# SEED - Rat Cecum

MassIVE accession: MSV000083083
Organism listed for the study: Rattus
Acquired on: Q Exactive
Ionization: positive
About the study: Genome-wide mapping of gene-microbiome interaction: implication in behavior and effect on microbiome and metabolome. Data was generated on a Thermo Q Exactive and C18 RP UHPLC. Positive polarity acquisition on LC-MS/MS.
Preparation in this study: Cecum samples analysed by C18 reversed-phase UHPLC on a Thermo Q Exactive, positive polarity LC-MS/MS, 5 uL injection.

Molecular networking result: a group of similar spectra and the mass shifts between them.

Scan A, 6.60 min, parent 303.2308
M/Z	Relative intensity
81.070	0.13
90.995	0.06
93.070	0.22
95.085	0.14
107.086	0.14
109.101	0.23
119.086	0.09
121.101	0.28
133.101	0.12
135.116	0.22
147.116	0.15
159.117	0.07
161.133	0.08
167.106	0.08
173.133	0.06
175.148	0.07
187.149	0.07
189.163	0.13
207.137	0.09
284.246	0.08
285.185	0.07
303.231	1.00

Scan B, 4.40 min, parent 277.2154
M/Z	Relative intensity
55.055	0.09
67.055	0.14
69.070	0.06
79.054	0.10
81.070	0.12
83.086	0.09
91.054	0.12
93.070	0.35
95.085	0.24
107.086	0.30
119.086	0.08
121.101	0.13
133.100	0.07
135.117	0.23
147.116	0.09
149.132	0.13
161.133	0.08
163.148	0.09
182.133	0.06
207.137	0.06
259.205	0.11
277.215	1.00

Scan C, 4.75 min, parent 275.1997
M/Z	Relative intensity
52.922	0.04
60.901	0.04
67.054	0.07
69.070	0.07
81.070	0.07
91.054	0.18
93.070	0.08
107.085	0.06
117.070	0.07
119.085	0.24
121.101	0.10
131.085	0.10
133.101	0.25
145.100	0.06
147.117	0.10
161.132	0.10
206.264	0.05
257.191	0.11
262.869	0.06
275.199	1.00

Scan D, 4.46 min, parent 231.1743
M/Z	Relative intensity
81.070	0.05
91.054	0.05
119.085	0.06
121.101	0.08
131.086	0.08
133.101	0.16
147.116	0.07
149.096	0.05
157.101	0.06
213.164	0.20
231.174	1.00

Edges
B - C: 2.016 (+H2)
A - B: 26.015 (+C2H2)
C - D: 44.025 (+C2H4O)

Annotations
B: C18H30O3, seen as [M+H-H2O]+: FA 18:3;O. Belongs to fatty acid.
C: The ion is C18H27O2+. Class: Fatty Acyls.
A: Peaks explained: 135.116 C10H15+, 121.101 C9H13+, 109.101 C8H13+, 93.070 C7H9+. The ion is C20H31O2+. (p = 1.00)
D: Peaks explained: 213.164 C16H21+, 133.101 C10H13+. The ion is C16H23O+. (p = 1.00)
